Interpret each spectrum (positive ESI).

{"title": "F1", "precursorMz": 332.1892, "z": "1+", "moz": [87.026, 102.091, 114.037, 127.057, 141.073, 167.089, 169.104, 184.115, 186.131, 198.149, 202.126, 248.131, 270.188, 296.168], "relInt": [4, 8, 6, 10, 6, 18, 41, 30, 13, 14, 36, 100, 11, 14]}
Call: C16H30NO4S+; most likely C16H29NO4S as [M+H]+. No structure assigned. Retention 6.9 min.
Peaks: m/z 87.026 C4H7S+; m/z 102.091 C5H12NO+; m/z 114.037 C5H8NS+; m/z 127.057 C7H11S+; m/z 141.073 C8H13S+; m/z 167.089 C10H15S+; m/z 169.104 C10H17S+; m/z 184.115 C10H18NS+; m/z 186.131 C10H20NS+; m/z 198.149 C11H20NO2+; m/z 202.126 C10H20NOS+; m/z 248.131 C11H22NO3S+ loss of C5H8O; m/z 270.188 C15H28NOS+ loss of CH2O3; m/z 296.168 C16H26NO2S+ loss of 2 H2O

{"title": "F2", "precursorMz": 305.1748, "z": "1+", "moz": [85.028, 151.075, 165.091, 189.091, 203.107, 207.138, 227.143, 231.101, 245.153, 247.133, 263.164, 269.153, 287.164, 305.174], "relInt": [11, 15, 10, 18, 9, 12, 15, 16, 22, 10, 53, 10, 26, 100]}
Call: Ion formula C18H25O4+; adduct and structure open. Retention 6.9 min.
Peaks: m/z 85.028 C4H5O2+; m/z 151.075 C9H11O2+; m/z 165.091 C10H13O2+; m/z 189.091 C12H13O2+; m/z 203.107 C13H15O2+; m/z 207.138 C13H19O2+ loss of C5H6O2; m/z 227.143 C16H19O+ loss of C2H6O3; m/z 231.101 C14H15O3+ loss of C4H10O; m/z 245.153 C16H21O2+ loss of C2H4O2; m/z 247.133 C15H19O3+ loss of C3H6O; m/z 263.164 C16H23O3+ loss of C2H2O; m/z 269.153 C18H21O2+ loss of 2 H2O; m/z 287.164 C18H23O3+ loss of H2O; m/z 305.174 C18H25O4+ (precursor)

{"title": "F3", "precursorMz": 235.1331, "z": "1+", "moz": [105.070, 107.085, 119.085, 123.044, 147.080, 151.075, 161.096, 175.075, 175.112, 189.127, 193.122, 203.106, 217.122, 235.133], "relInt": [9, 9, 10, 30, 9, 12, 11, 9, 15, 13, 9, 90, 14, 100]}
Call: Ion formula C14H19O3+; adduct and structure open. Retention 6.9 min.
Peaks: m/z 105.070 C8H9+; m/z 107.085 C8H11+; m/z 119.085 C9H11+; m/z 123.044 C7H7O2+; m/z 147.080 C10H11O+ loss of C4H8O2; m/z 151.075 C9H11O2+ loss of C5H8O; m/z 161.096 C11H13O+ loss of C3H6O2; m/z 175.075 C11H11O2+ loss of C3H8O; m/z 175.112 C12H15O+ loss of C2H4O2; m/z 189.127 C13H17O+ loss of CH2O2; m/z 193.122 C12H17O2+ loss of C2H2O; m/z 203.106 C13H15O2+ loss of CH4O; m/z 217.122 C14H17O2+ loss of H2O; m/z 235.133 C14H19O3+ (precursor)

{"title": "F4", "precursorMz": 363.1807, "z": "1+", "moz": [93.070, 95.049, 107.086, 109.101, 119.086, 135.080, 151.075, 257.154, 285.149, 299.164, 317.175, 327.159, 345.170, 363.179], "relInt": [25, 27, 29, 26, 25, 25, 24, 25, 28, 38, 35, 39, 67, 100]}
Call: C20H27O6+; most likely C20H26O6 as [M+H]+. No structure assigned. Retention 6.9 min.
Peaks: m/z 93.070 C7H9+; m/z 95.049 C6H7O+; m/z 107.086 C8H11+; m/z 109.101 C8H13+; m/z 119.086 C9H11+; m/z 135.080 C9H11O+; m/z 151.075 C9H11O2+; m/z 257.154 C17H21O2+; m/z 285.149 C18H21O3+ loss of C2H6O3; m/z 299.164 C19H23O3+ loss of CH2O2 + H2O; m/z 317.175 C19H25O4+ loss of CH2O2; m/z 327.159 C20H23O4+ loss of 2 H2O; m/z 345.170 C20H25O5+ loss of H2O; m/z 363.179 C20H27O6+ (precursor)

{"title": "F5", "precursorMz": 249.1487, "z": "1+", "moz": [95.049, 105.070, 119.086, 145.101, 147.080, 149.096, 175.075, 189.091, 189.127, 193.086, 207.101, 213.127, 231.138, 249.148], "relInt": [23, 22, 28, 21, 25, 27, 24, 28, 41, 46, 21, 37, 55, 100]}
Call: Ion formula C15H21O3+; adduct and structure open. Retention 6.9 min.
Peaks: m/z 95.049 C6H7O+; m/z 105.070 C8H9+; m/z 119.086 C9H11+; m/z 145.101 C11H13+; m/z 147.080 C10H11O+; m/z 149.096 C10H13O+; m/z 175.075 C11H11O2+ loss of C4H10O; m/z 189.091 C12H13O2+ loss of C3H8O; m/z 189.127 C13H17O+ loss of C2H4O2; m/z 193.086 C11H13O3+ loss of C4H8; m/z 207.101 C12H15O3+ loss of C3H6; m/z 213.127 C15H17O+ loss of 2 H2O; m/z 231.138 C15H19O2+ loss of H2O; m/z 249.148 C15H21O3+ (precursor)

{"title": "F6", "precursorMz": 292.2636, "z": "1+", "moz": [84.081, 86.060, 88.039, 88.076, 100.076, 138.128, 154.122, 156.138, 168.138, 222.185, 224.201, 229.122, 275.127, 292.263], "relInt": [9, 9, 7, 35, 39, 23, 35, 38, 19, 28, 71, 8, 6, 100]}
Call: Ion formula C19H34NO+; adduct and structure open. Retention 6.9 min.
Peaks: m/z 84.081 C5H10N+; m/z 86.060 C4H8NO+; m/z 88.076 C4H10NO+; m/z 100.076 C5H10NO+; m/z 138.128 C9H16N+; m/z 154.122 C9H16NO+; m/z 156.138 C9H18NO+; m/z 168.138 C10H18NO+; m/z 222.185 C14H24NO+ loss of C5H10; m/z 224.201 C14H26NO+ loss of C5H8; m/z 292.263 C19H34NO+ (precursor)

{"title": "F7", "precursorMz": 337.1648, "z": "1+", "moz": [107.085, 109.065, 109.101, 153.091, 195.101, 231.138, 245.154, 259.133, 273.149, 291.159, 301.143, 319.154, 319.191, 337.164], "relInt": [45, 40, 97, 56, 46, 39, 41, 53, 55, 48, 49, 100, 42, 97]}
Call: Ion formula C18H25O6+; adduct and structure open. Retention 6.9 min.
Peaks: m/z 107.085 C8H11+; m/z 109.065 C7H9O+; m/z 109.101 C8H13+; m/z 153.091 C9H13O2+; m/z 195.101 C11H15O3+; m/z 231.138 C15H19O2+; m/z 245.154 C16H21O2+ loss of C2H4O4; m/z 259.133 C16H19O3+ loss of C2H6O3; m/z 273.149 C17H21O3+ loss of CH2O2 + H2O; m/z 291.159 C17H23O4+ loss of CH2O2; m/z 301.143 C18H21O4+ loss of 2 H2O; m/z 319.154 C18H23O5+ loss of H2O; m/z 337.164 C18H25O6+ (precursor)

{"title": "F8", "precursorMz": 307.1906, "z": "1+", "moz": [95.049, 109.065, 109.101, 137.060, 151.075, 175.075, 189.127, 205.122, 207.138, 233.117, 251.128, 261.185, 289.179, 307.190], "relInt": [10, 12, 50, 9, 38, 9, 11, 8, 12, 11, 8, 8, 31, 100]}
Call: Ion formula C18H27O4+; adduct and structure open. Retention 6.9 min.
Peaks: m/z 95.049 C6H7O+; m/z 109.065 C7H9O+; m/z 109.101 C8H13+; m/z 137.060 C8H9O2+; m/z 151.075 C9H11O2+; m/z 175.075 C11H11O2+; m/z 189.127 C13H17O+; m/z 205.122 C13H17O2+; m/z 207.138 C13H19O2+; m/z 233.117 C14H17O3+ loss of C4H10O; m/z 251.128 C14H19O4+ loss of C4H8; m/z 261.185 C17H25O2+ loss of CH2O2; m/z 289.179 C18H25O3+ loss of H2O; m/z 307.190 C18H27O4+ (precursor)

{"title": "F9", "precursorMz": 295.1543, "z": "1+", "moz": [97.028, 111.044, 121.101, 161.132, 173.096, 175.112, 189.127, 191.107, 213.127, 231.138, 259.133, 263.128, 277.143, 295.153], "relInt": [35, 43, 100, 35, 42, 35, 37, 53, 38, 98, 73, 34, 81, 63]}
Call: C16H23O5+; most likely C16H22O5 as [M+H]+. No structure assigned. Retention 6.9 min.
Peaks: m/z 97.028 C5H5O2+; m/z 111.044 C6H7O2+; m/z 121.101 C9H13+; m/z 161.132 C12H17+; m/z 173.096 C12H13O+; m/z 175.112 C12H15O+; m/z 189.127 C13H17O+; m/z 191.107 C12H15O2+; m/z 213.127 C15H17O+ loss of CH6O4; m/z 231.138 C15H19O2+ loss of CH2O2 + H2O; m/z 259.133 C16H19O3+ loss of 2 H2O; m/z 263.128 C15H19O4+ loss of CH4O; m/z 277.143 C16H21O4+ loss of H2O; m/z 295.153 C16H23O5+ (precursor)

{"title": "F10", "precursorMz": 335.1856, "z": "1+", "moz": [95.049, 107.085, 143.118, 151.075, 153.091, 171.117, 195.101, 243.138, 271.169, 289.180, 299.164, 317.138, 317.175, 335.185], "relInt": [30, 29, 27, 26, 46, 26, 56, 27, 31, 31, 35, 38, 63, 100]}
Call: Ion formula C19H27O5+; adduct and structure open. Retention 6.9 min.
Peaks: m/z 95.049 C6H7O+; m/z 107.085 C8H11+; m/z 151.075 C9H11O2+; m/z 153.091 C9H13O2+; m/z 171.117 C13H15+; m/z 195.101 C11H15O3+; m/z 243.138 C16H19O2+ loss of C3H8O3; m/z 271.169 C18H23O2+ loss of CH2O2 + H2O; m/z 289.180 C18H25O3+ loss of CH2O2; m/z 299.164 C19H23O3+ loss of 2 H2O; m/z 317.175 C19H25O4+ loss of H2O; m/z 335.185 C19H27O5+ (precursor)

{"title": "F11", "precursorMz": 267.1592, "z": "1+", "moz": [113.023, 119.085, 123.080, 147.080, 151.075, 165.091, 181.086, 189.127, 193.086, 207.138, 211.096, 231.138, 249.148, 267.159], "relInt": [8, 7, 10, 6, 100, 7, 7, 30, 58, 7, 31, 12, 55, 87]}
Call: Ion formula C15H23O4+; adduct and structure open. Retention 7.0 min.
Peaks: m/z 113.023 C5H5O3+; m/z 119.085 C9H11+; m/z 123.080 C8H11O+; m/z 147.080 C10H11O+; m/z 151.075 C9H11O2+; m/z 165.091 C10H13O2+; m/z 181.086 C10H13O3+ loss of C5H10O; m/z 189.127 C13H17O+ loss of C2H6O3; m/z 193.086 C11H13O3+ loss of C4H10O; m/z 207.138 C13H19O2+ loss of C2H4O2; m/z 211.096 C11H15O4+ loss of C4H8; m/z 231.138 C15H19O2+ loss of 2 H2O; m/z 249.148 C15H21O3+ loss of H2O; m/z 267.159 C15H23O4+ (precursor)

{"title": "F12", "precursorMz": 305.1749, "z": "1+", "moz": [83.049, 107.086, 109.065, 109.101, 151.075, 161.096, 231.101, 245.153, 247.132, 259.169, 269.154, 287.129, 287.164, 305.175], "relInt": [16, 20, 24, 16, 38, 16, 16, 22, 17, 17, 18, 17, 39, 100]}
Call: Ion formula C18H25O4+; adduct and structure open. Retention 7.0 min.
Peaks: m/z 83.049 C5H7O+; m/z 107.086 C8H11+; m/z 109.065 C7H9O+; m/z 109.101 C8H13+; m/z 151.075 C9H11O2+; m/z 161.096 C11H13O+; m/z 231.101 C14H15O3+ loss of C4H10O; m/z 245.153 C16H21O2+ loss of C2H4O2; m/z 247.132 C15H19O3+ loss of C3H6O; m/z 259.169 C17H23O2+ loss of CH2O2; m/z 269.154 C18H21O2+ loss of 2 H2O; m/z 287.164 C18H23O3+ loss of H2O; m/z 305.175 C18H25O4+ (precursor)

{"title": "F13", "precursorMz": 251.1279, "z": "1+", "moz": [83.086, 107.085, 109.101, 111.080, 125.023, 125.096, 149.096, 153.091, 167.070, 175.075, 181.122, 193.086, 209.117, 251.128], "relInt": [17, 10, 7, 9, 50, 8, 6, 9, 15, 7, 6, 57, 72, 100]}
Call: Ion formula C14H19O4+; adduct and structure open. Retention 7.0 min.
Peaks: m/z 83.086 C6H11+; m/z 107.085 C8H11+; m/z 109.101 C8H13+; m/z 111.080 C7H11O+; m/z 125.023 C6H5O3+; m/z 125.096 C8H13O+; m/z 149.096 C10H13O+; m/z 153.091 C9H13O2+ loss of C5H6O2; m/z 167.070 C9H11O3+ loss of C5H8O; m/z 175.075 C11H11O2+ loss of C3H8O2; m/z 181.122 C11H17O2+ loss of C3H2O2; m/z 193.086 C11H13O3+ loss of C3H6O; m/z 209.117 C12H17O3+ loss of C2H2O; m/z 251.128 C14H19O4+ (precursor)

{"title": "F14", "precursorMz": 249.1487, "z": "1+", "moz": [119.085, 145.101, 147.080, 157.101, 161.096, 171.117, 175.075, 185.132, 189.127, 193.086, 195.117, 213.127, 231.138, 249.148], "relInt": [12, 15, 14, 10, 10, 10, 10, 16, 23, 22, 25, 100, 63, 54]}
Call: Ion formula C15H21O3+; adduct and structure open. Retention 7.0 min.
Peaks: m/z 119.085 C9H11+; m/z 145.101 C11H13+; m/z 147.080 C10H11O+; m/z 157.101 C12H13+ loss of C3H8O3; m/z 161.096 C11H13O+ loss of C4H8O2; m/z 171.117 C13H15+ loss of C2H6O3; m/z 175.075 C11H11O2+ loss of C4H10O; m/z 185.132 C14H17+ loss of CH2O2 + H2O; m/z 189.127 C13H17O+ loss of C2H4O2; m/z 193.086 C11H13O3+ loss of C4H8; m/z 195.117 C15H15+ loss of 3 H2O; m/z 213.127 C15H17O+ loss of 2 H2O; m/z 231.138 C15H19O2+ loss of H2O; m/z 249.148 C15H21O3+ (precursor)

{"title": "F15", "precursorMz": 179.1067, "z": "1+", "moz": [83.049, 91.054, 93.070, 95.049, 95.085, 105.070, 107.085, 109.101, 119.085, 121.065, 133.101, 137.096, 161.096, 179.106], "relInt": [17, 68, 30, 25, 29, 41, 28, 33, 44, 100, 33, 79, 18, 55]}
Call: Ion formula C11H15O2+; adduct and structure open. Retention 7.0 min.
Peaks: m/z 83.049 C5H7O+ loss of C6H8O; m/z 91.054 C7H7+ loss of C4H8O2; m/z 93.070 C7H9+ loss of C4H6O2; m/z 95.049 C6H7O+ loss of C5H8O; m/z 95.085 C7H11+ loss of C4H4O2; m/z 105.070 C8H9+ loss of C3H6O2; m/z 107.085 C8H11+ loss of C3H4O2; m/z 109.101 C8H13+ loss of C3H2O2; m/z 119.085 C9H11+ loss of C2H4O2; m/z 121.065 C8H9O+ loss of C3H6O; m/z 133.101 C10H13+ loss of CH2O2; m/z 137.096 C9H13O+ loss of C2H2O; m/z 161.096 C11H13O+ loss of H2O; m/z 179.106 C11H15O2+ (precursor)

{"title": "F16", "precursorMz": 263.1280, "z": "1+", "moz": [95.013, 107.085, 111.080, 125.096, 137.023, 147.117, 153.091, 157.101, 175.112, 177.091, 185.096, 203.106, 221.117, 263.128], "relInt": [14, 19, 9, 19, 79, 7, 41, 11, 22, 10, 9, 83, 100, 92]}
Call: Ion formula C15H19O4+; adduct and structure open. Retention 7.1 min.
Peaks: m/z 95.013 C5H3O2+; m/z 107.085 C8H11+; m/z 111.080 C7H11O+; m/z 125.096 C8H13O+; m/z 137.023 C7H5O3+; m/z 147.117 C11H15+; m/z 153.091 C9H13O2+; m/z 157.101 C12H13+; m/z 175.112 C12H15O+ loss of C3H4O3; m/z 177.091 C11H13O2+ loss of C4H6O2; m/z 185.096 C13H13O+ loss of C2H6O3; m/z 203.106 C13H15O2+ loss of C2H4O2; m/z 221.117 C13H17O3+ loss of C2H2O; m/z 263.128 C15H19O4+ (precursor)

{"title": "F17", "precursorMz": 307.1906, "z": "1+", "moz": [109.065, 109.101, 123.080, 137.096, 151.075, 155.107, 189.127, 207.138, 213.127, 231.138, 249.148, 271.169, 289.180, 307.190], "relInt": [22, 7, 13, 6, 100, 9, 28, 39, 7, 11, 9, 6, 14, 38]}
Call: Ion formula C18H27O4+; adduct and structure open. Retention 7.1 min.
Peaks: m/z 109.065 C7H9O+; m/z 109.101 C8H13+; m/z 123.080 C8H11O+; m/z 137.096 C9H13O+; m/z 151.075 C9H11O2+; m/z 155.107 C9H15O2+; m/z 189.127 C13H17O+; m/z 207.138 C13H19O2+; m/z 213.127 C15H17O+ loss of C3H10O3; m/z 231.138 C15H19O2+ loss of C3H8O2; m/z 249.148 C15H21O3+ loss of C3H6O; m/z 271.169 C18H23O2+ loss of 2 H2O; m/z 289.180 C18H25O3+ loss of H2O; m/z 307.190 C18H27O4+ (precursor)

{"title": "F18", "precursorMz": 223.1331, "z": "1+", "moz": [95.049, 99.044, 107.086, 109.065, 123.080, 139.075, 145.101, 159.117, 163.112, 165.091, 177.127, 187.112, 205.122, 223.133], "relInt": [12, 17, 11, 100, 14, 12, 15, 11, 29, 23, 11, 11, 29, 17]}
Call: Ion formula C13H19O3+; adduct and structure open. Retention 7.1 min.
Peaks: m/z 95.049 C6H7O+; m/z 99.044 C5H7O2+; m/z 107.086 C8H11+; m/z 109.065 C7H9O+; m/z 123.080 C8H11O+; m/z 139.075 C8H11O2+ loss of C5H8O; m/z 145.101 C11H13+ loss of C2H6O3; m/z 159.117 C12H15+ loss of CH2O2 + H2O; m/z 163.112 C11H15O+ loss of C2H4O2; m/z 165.091 C10H13O2+ loss of C3H6O; m/z 177.127 C12H17O+ loss of CH2O2; m/z 187.112 C13H15O+ loss of 2 H2O; m/z 205.122 C13H17O2+ loss of H2O; m/z 223.133 C13H19O3+ (precursor)

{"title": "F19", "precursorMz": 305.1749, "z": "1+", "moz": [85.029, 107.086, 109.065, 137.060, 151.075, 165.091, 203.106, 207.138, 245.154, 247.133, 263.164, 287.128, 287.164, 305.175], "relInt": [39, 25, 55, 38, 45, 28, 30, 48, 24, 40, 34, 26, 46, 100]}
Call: Ion formula C18H25O4+; adduct and structure open. Retention 7.1 min.
Peaks: m/z 85.029 C4H5O2+; m/z 107.086 C8H11+; m/z 109.065 C7H9O+; m/z 137.060 C8H9O2+; m/z 151.075 C9H11O2+; m/z 165.091 C10H13O2+; m/z 203.106 C13H15O2+; m/z 207.138 C13H19O2+ loss of C5H6O2; m/z 245.154 C16H21O2+ loss of C2H4O2; m/z 247.133 C15H19O3+ loss of C3H6O; m/z 263.164 C16H23O3+ loss of C2H2O; m/z 287.164 C18H23O3+ loss of H2O; m/z 305.175 C18H25O4+ (precursor)

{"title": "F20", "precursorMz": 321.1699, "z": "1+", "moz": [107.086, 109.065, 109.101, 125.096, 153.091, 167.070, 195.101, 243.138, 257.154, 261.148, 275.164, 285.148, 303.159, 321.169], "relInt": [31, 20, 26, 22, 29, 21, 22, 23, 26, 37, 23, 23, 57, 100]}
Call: C18H25O5+; most likely C18H24O5 as [M+H]+. No structure assigned. Retention 7.1 min.
Peaks: m/z 107.086 C8H11+; m/z 109.065 C7H9O+; m/z 109.101 C8H13+; m/z 125.096 C8H13O+; m/z 153.091 C9H13O2+; m/z 167.070 C9H11O3+; m/z 195.101 C11H15O3+; m/z 243.138 C16H19O2+ loss of C2H6O3; m/z 257.154 C17H21O2+ loss of CH2O2 + H2O; m/z 261.148 C16H21O3+ loss of C2H4O2; m/z 275.164 C17H23O3+ loss of CH2O2; m/z 285.148 C18H21O3+ loss of 2 H2O; m/z 303.159 C18H23O4+ loss of H2O; m/z 321.169 C18H25O5+ (precursor)

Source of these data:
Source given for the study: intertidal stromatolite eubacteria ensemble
MS platform: Q Exactive
Extract: methanol (100%)
Site: S9
Setting: marine water
Material: pool water (dissolved organic matter)
Method: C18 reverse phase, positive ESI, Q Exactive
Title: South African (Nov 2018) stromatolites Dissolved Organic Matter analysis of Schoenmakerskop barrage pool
